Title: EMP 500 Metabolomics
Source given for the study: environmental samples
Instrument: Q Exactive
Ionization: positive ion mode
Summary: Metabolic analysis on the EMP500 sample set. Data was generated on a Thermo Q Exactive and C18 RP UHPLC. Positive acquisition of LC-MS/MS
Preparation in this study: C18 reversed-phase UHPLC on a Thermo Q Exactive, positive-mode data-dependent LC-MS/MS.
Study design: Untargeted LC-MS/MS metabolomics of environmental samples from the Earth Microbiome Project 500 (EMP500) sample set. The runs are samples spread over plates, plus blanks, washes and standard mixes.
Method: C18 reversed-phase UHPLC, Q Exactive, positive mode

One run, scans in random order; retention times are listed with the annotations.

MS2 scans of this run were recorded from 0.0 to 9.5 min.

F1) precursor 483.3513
- 53.028|2
- 57.034|14 "C3H5O+"
- 59.050|100 "C3H7O+"
- 75.083|3
- 80.948|5
- 81.070|3
- 82.945|3
- 89.060|4
- 115.075|3 "C6H11O2+"
- 117.091|26 "C6H13O2+"
- 128.099|3
- 157.155|3
- 157.977|3
- 163.075|3
- 173.807|3
- 175.132|3 "C9H19O3+"
- 207.117|3
- 218.949|3
- 374.012|3
Interpretation: Tentative: PPG (8) (C24H50O9, [M+H]+), CC(O)COC(C)COC(C)COC(C)COC(C)COC(C)COC(C)COC(C)CO, or a close isomer. tR 3.3 min.

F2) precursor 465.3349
- 81.070|55 "C6H9+"
- 95.086|44 "C7H11+"
- 107.086|10 "C8H11+"
- 109.101|58 "C8H13+"
- 119.085|100 "C9H11+"
- 121.101|33 "C9H13+"
- 123.044|77 "C7H7O2+"
- 123.117|77 "C9H15+"
- 135.117|11 "C10H15+"
- 137.060|18 "C8H9O2+"
- 137.133|20 "C10H17+"
- 147.117|17 "C11H15+"
- 149.060|20 "C9H9O2+"
- 149.132|15 "C11H17+"
- 161.060|38 "C10H9O2+"
- 163.075|84 "C10H11O2+"
- 163.148|11 "C12H19+"
- 175.076|25 "C11H11O2+"
- 177.091|11 "C11H13O2+"
- 177.164|19 "C13H21+"
- 189.091|56 "C12H13O2+"
- 189.163|41 "C14H21+"
- 191.180|50 "C14H23+"
- 203.107|10 "C13H15O2+"
- 231.138|18 "C15H19O2+"
- 243.138|21 "C16H19O2+"
- 447.329|28
- 465.337|41 "C31H45O3+ (precursor)"
Interpretation: The ion is C31H45O3+. tR 3.5 min.

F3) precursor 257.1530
- 67.054|4 "C5H7+"
- 69.070|4 "C5H9+"
- 81.070|18 "C6H9+"
- 89.060|5
- 93.070|10 "C7H9+"
- 95.085|20 "C7H11+"
- 105.070|7 "C8H9+"
- 107.085|13 "C8H11+"
- 109.101|31 "C8H13+"
- 119.085|5 "C9H11+"
- 121.101|28 "C9H13+"
- 123.044|55 "C7H7O2+"
- 133.086|3
- 135.117|9 "C10H15+"
- 137.060|10 "C8H9O2+"
- 147.044|25 "C9H7O2+"
- 147.117|22 "C11H15+"
- 149.060|25 "C9H9O2+"
- 161.060|35 "C10H9O2+ (C7H12 lost)"
- 163.075|44 "C10H11O2+ (C7H10 lost)"
- 173.060|5 "C11H9O2+ (C6H12 lost)"
- 175.075|17 "C11H11O2+ (C6H10 lost)"
- 187.075|42 "C12H11O2+ (C5H10 lost)"
- 189.091|5 "C12H13O2+ (C5H8 lost)"
- 201.091|37 "C13H13O2+ (C4H8 lost)"
- 215.107|14 "C14H15O2+ (C3H6 lost)"
- 229.124|3
- 257.153|100 "C17H21O2+ (precursor)"
Interpretation: The ion is C17H21O2+. tR 4.0 min.

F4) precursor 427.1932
- 57.070|1
- 63.060|1
- 73.029|5 "C3H5O2+"
- 80.948|2
- 82.945|1
- 88.912|1
- 89.060|1
- 101.060|3 "C5H9O2+"
- 109.025|1
- 127.037|1
- 133.086|1
- 141.052|5 "C5H10NaO3+"
- 166.830|1
- 209.078|13 "C9H14NaO4+"
- 223.094|13 "C10H16NaO4+"
- 227.089|9 "C9H16NaO5+"
- 237.110|4 "C11H18NaO4+"
- 241.105|36 "C10H18NaO5+"
- 242.106|1
- 309.130|21 "C14H22NaO6+"
- 310.134|1
- 323.147|11 "C15H24NaO6+"
- 341.157|20 "C15H26NaO7+ (C4H6O2 lost)"
- 427.194|100 "C19H32NaO9+ (precursor)"
Interpretation: Likely formula C19H32O9 ([M+Na]+, ion C19H32NaO9+). tR 3.4 min.

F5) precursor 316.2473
- 50.976|3
- 51.082|3
- 60.081|5 "C3H10N+"
- 66.083|3
- 80.948|18
- 85.028|100 "C4H5O2+"
- 144.101|3
- 257.173|7 "C14H25O4+ (C3H9N lost)"
- 316.247|48 "C17H34NO4+ (precursor)"
Interpretation: CAR 10:0, C17H33NO4, [M+H]+; acylcarnitine by its class-specific fragments. tR 3.3 min.

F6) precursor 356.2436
- 60.081|14 "C3H10N+"
- 69.070|2
- 73.029|23 "C3H5O2+"
- 81.070|2
- 85.028|100 "C4H5O2+"
- 86.032|1
- 87.044|1
- 89.060|24
- 90.063|1
- 93.070|1
- 95.085|4
- 97.065|1
- 97.101|2
- 103.039|1
- 121.101|2
- 133.086|15
- 144.102|2
- 157.050|4 "C7H9O4+"
- 177.112|2
- 177.164|4 "C13H21+"
- 195.174|5 "C13H23O+"
- 209.117|8 "C12H17O3+"
- 237.112|14
- 255.122|5 "C13H19O5+"
- 283.174|5
- 293.174|3
- 297.205|4 "C17H29O4+ (C2H5NO lost)"
- 311.186|7 "C17H27O5+ (C2H7N lost)"
Interpretation: [M+H]+ of CAR 12:2;O, C19H33NO5 (rule-based lipid annotation). tR 3.7 min.

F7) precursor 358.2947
- 60.081|11 "C3H10N+"
- 81.070|2
- 83.086|1
- 85.028|100 "C4H5O2+"
- 86.032|2
- 95.085|2
- 97.101|1
- 109.101|2
- 123.117|1
- 144.102|2
- 179.179|1
- 197.190|2
- 299.221|8 "C17H31O4+ (C3H9N lost)"
- 358.295|44 "C20H40NO4+ (precursor)"
Interpretation: CAR 13:0, C20H39NO4, [M+H]+; acylcarnitine by its class-specific fragments. tR 3.8 min.

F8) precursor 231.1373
- 55.055|17 "C4H7+"
- 67.054|3
- 69.070|16 "C5H9+"
- 81.070|5 "C6H9+"
- 83.085|6 "C6H11+"
- 93.070|4
- 95.085|17 "C7H11+"
- 97.101|78 "C7H13+"
- 101.060|3
- 107.085|5 "C8H11+"
- 109.101|27 "C8H13+"
- 111.044|4 "C6H7O2+"
- 121.065|7 "C8H9O+"
- 121.101|7 "C9H13+"
- 123.044|100 "C7H7O2+"
- 124.047|4
- 129.055|6
- 135.044|8 "C8H7O2+ (C7H12 lost)"
- 137.060|7 "C8H9O2+ (C7H10 lost)"
- 147.044|15 "C9H7O2+ (C6H12 lost)"
- 147.065|6
- 149.060|49 "C9H9O2+ (C6H10 lost)"
- 161.060|43 "C10H9O2+ (C5H10 lost)"
- 163.076|5 "C10H11O2+ (C5H8 lost)"
- 175.075|70 "C11H11O2+ (C4H8 lost)"
- 176.079|5
- 189.091|7 "C12H13O2+ (C3H6 lost)"
- 231.139|46 "C15H19O2+ (precursor)"
Interpretation: The ion is C15H19O2+. tR 4.0 min.

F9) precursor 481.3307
- 69.034|96 "C4H5O+"
- 80.948|11
- 81.070|28 "C6H9+"
- 83.049|100 "C5H7O+"
- 87.044|39 "C4H7O2+"
- 93.070|13 "C7H9+"
- 95.086|22 "C7H11+"
- 101.060|42 "C5H9O2+"
- 107.085|23 "C8H11+"
- 109.101|29 "C8H13+"
- 119.086|25 "C9H11+"
- 121.101|25 "C9H13+"
- 123.044|37 "C7H7O2+"
- 123.117|44 "C9H15+"
- 139.039|14 "C7H7O3+"
- 149.132|24 "C11H17+"
- 155.070|21 "C8H11O3+"
- 161.059|24 "C10H9O2+"
- 163.076|36 "C10H11O2+"
- 163.148|12 "C12H19+"
- 179.070|25 "C10H11O3+"
- 187.075|29 "C12H11O2+"
- 189.091|28 "C12H13O2+"
- 189.163|13 "C14H21+"
- 205.086|27 "C12H13O3+"
- 207.174|28 "C14H23O+"
- 243.137|22 "C16H19O2+"
- 481.329|20 "C31H45O4+ (precursor)"
Interpretation: Formula only (level 4): C31H44O4, [M+H]+. tR 3.2 min.

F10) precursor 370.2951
- 60.081|10 "C3H10N+"
- 69.070|3
- 73.029|4 "C3H5O2+"
- 81.070|3
- 83.086|3
- 85.028|100 "C4H5O2+"
- 86.032|1
- 87.044|7 "C4H7O2+"
- 89.060|24
- 95.085|3
- 97.101|1
- 107.086|1
- 109.101|4 "C8H13+"
- 121.101|3
- 123.117|1
- 133.086|11
- 135.117|3
- 144.102|3
- 157.050|3
- 177.112|2
- 191.179|1
- 209.189|4
- 311.221|9 "C18H31O4+ (C3H9N lost)"
- 312.224|1
- 370.295|48 "C21H40NO4+ (precursor)"
Interpretation: acylcarnitine; CAR 14:1; C21H39NO4; [M+H]+. tR 3.9 min.

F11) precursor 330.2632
- 57.070|2
- 60.081|11 "C3H10N+"
- 71.086|2
- 80.948|2
- 81.070|2
- 85.028|100 "C4H5O2+"
- 86.032|2
- 89.060|2
- 95.086|2
- 144.102|2
- 169.159|6 "C11H21O+"
- 271.190|11 "C15H27O4+ (C3H9N lost)"
- 330.263|42 "C18H36NO4+ (precursor)"
Interpretation: Level 3: CAR 11:0 | C18H35NO4 | [M+H]+. tR 3.4 min.

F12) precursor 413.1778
- 87.044|1
- 109.026|1
- 123.041|2
- 127.036|4 "C4H8NaO3+"
- 209.078|17 "C9H14NaO4+"
- 210.082|1
- 213.073|1
- 223.094|13 "C10H16NaO4+"
- 224.097|1
- 227.089|43 "C9H16NaO5+"
- 228.092|2
- 241.105|1
- 295.114|1
- 309.130|32 "C14H22NaO6+"
- 310.133|2
- 313.125|1
- 327.141|23 "C14H24NaO7+ (C4H6O2 lost)"
- 328.145|1
- 413.178|100 "C18H30NaO9+ (precursor)"
Interpretation: Likely formula C18H30O9 ([M+Na]+, ion C18H30NaO9+). tR 3.1 min.

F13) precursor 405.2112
- 55.033|2
- 55.055|6 "C4H7+"
- 69.034|39 "C4H5O+"
- 69.070|9 "C5H9+"
- 80.948|12
- 83.049|100 "C5H7O+"
- 87.044|17 "C4H7O2+"
- 97.065|30 "C6H9O+"
- 101.060|78 "C5H9O2+"
- 105.055|4
- 115.076|25 "C6H11O2+"
- 169.086|4 "C9H13O3+"
- 183.101|10 "C10H15O3+"
- 187.097|11 "C9H15O4+"
- 201.164|3
- 206.074|3
- 264.801|3
Interpretation: Ion formula probably C19H33O9+. tR 3.4 min.

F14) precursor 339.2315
- 81.070|19 "C6H9+"
- 95.086|28 "C7H11+"
- 107.085|15 "C8H11+"
- 109.101|26 "C8H13+"
- 119.086|14 "C9H11+"
- 121.101|15 "C9H13+"
- 123.044|100 "C7H7O2+"
- 123.117|19 "C9H15+"
- 133.101|9 "C10H13+"
- 135.117|11 "C10H15+"
- 137.060|18 "C8H9O2+"
- 147.117|10 "C11H15+"
- 149.060|32 "C9H9O2+"
- 149.133|19 "C11H17+"
- 161.060|19 "C10H9O2+"
- 161.133|14 "C12H17+"
- 163.075|48 "C10H11O2+"
- 163.148|16 "C12H19+"
- 175.075|10 "C11H11O2+"
- 175.148|13 "C13H19+"
- 177.091|21 "C11H13O2+"
- 189.091|10 "C12H13O2+"
- 201.091|10 "C13H13O2+"
- 215.107|24 "C14H15O2+"
- 215.179|11 "C16H23+"
- 217.195|19 "C16H25+"
- 229.122|18 "C15H17O2+"
- 339.232|88 "C23H31O2+ (precursor)"
Interpretation: Ion formula probably C23H31O2+. tR 4.0 min.

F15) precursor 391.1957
- 55.055|11 "C4H7+"
- 57.070|11 "C4H9+"
- 69.034|76 "C4H5O+"
- 69.070|5 "C5H9+"
- 71.086|14 "C5H11+"
- 80.948|1
- 83.049|88 "C5H7O+"
- 87.044|32 "C4H7O2+"
- 89.060|1
- 97.065|7 "C6H9O+"
- 101.060|57 "C5H9O2+"
- 102.063|1
- 105.055|11 "C4H9O3+"
- 115.075|13 "C6H11O2+"
- 149.023|100 "C8H5O3+"
- 150.027|1
- 155.070|5 "C8H11O3+"
- 167.034|10 "C8H7O4+"
- 169.086|10 "C9H13O3+"
- 173.081|7 "C8H13O4+"
- 183.101|4
- 187.097|7 "C9H15O4+"
- 191.092|2
- 201.113|2
Interpretation: Likely formula C18H30O9 ([M+H]+, ion C18H31O9+). Class: Carboxylic acids and derivatives. tR 3.1 min.

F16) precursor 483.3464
- 81.070|10 "C6H9+"
- 93.070|4 "C7H9+"
- 95.085|20 "C7H11+"
- 104.070|7
- 107.086|7 "C8H11+"
- 109.101|21 "C8H13+"
- 119.085|4
- 121.101|11 "C9H13+"
- 123.044|16 "C7H7O2+"
- 123.117|6 "C9H15+"
- 135.117|11 "C10H15+"
- 137.060|3
- 137.133|6 "C10H17+"
- 149.060|6 "C9H9O2+"
- 149.133|11 "C11H17+"
- 161.059|9 "C10H9O2+"
- 163.075|16 "C10H11O2+"
- 163.148|12 "C12H19+"
- 177.164|4 "C13H21+"
- 189.091|6 "C12H13O2+"
- 189.163|5 "C14H21+"
- 191.179|100 "C14H23+"
- 192.183|8
- 229.123|5 "C15H17O2+"
- 255.138|2
- 446.365|5
- 464.373|16
- 465.386|8
Interpretation: The ion is C31H47O4+. tR 3.7 min.

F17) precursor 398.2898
- 60.081|13 "C3H10N+"
- 69.070|14 "C5H9+"
- 73.029|24 "C3H5O2+"
- 80.948|3
- 81.070|8 "C6H9+"
- 83.085|3 "C6H11+"
- 85.028|29 "C4H5O2+"
- 89.060|24
- 95.086|15 "C7H11+"
- 97.065|3 "C6H9O+"
- 107.085|6 "C8H11+"
- 109.101|16 "C8H13+"
- 116.071|5 "C5H10NO2+"
- 121.101|13 "C9H13+"
- 123.117|9 "C9H15+"
- 125.060|9 "C7H9O2+"
- 133.086|11
- 135.117|13 "C10H15+"
- 137.133|3 "C10H17+"
- 144.102|5 "C7H14NO2+"
- 155.107|4 "C9H15O2+"
- 177.165|4
- 191.180|5 "C14H23+"
- 195.138|3 "C12H19O2+"
- 219.174|3 "C15H23O+"
- 237.185|8 "C15H25O2+"
- 321.206|7 "C19H29O4+ (C3H11NO lost)"
- 398.290|100 "C22H40NO5+ (precursor)"
Interpretation: acylcarnitine; CAR 15:2;O; C22H39NO5; [M+H]+. tR 3.2 min.

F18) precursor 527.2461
- 55.940|2
- 141.052|3 "C5H10NaO3+"
- 209.078|10 "C9H14NaO4+"
- 223.094|22 "C10H16NaO4+"
- 227.089|5 "C9H16NaO5+"
- 237.110|15 "C11H18NaO4+"
- 241.105|17 "C10H18NaO5+"
- 309.130|30 "C14H22NaO6+"
- 323.146|32 "C15H24NaO6+"
- 327.141|3 "C14H24NaO7+"
- 337.164|3
- 341.157|28 "C15H26NaO7+"
- 409.181|10 "C19H30NaO8+"
- 423.201|5 "C22H31O8+"
- 441.210|13 "C20H34NaO9+ (C4H6O2 lost)"
- 527.245|100 "C24H40NaO11+ (precursor)"
Interpretation: Likely formula C24H40O11 ([M+Na]+, ion C24H40NaO11+). tR 3.8 min.

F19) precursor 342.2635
- 60.081|8 "C3H10N+"
- 73.029|4
- 81.070|2
- 83.086|2
- 85.028|100 "C4H5O2+"
- 86.032|2
- 87.044|7 "C4H7O2+"
- 89.060|1
- 95.085|1
- 97.101|3
- 107.086|2
- 121.101|1
- 144.102|3
- 157.049|3
- 163.148|4
- 181.159|5 "C12H21O+"
- 199.170|3
- 283.190|17 "C16H27O4+ (C3H9N lost)"
- 284.192|2
- 342.264|53 "C19H36NO4+ (precursor)"
Interpretation: Lipid: CAR 12:1 (C19H35NO4, [M+H]+). tR 3.5 min.

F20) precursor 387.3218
- 54.086|2
- 70.065|29 "C4H8N+"
- 80.948|4
- 87.044|18 "C4H7O2+"
- 89.060|79
- 115.087|100 "C5H11N2O+"
- 116.070|6 "C5H10NO2+"
- 116.090|3
- 119.049|3
- 121.101|4 "C9H13+"
- 123.116|4
- 132.045|5 "C8H6NO+"
- 133.086|45
- 141.065|4
- 157.097|3
- 175.097|3
- 177.112|16
- 201.092|3
- 206.169|3
- 239.149|3
- 333.292|3
- 351.304|11
- 369.312|11 "C21H41N2O3+ (H2O lost)"
- 371.228|19
Interpretation: Likely formula C21H42N2O4 ([M+H]+, ion C21H43N2O4+). Class: Carboxylic acids and derivatives. tR 3.8 min.

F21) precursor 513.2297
- 62.065|1
- 62.947|1
- 80.948|2
- 81.969|2
- 118.020|2
- 119.085|2 "C9H11+"
- 127.037|3 "C4H8NaO3+"
- 157.049|2 "C7H9O4+"
- 166.046|2
- 170.874|2
- 209.078|16 "C9H14NaO4+"
- 213.073|8 "C8H14NaO5+"
- 223.095|27 "C10H16NaO4+"
- 227.089|21 "C9H16NaO5+"
- 309.130|36 "C14H22NaO6+"
- 310.134|3
- 313.124|2 "C13H22NaO7+"
- 315.858|2
- 318.900|2
- 323.146|21 "C15H24NaO6+"
- 327.141|29 "C14H24NaO7+"
- 328.143|2
- 409.181|18
- 410.181|2
- 427.193|10 "C19H32NaO9+ (C4H6O2 lost)"
- 497.995|2
- 513.230|100 "C23H38NaO11+ (precursor)"
Interpretation: Likely formula C23H38O11 ([M+Na]+, ion C23H38NaO11+). tR 3.6 min.
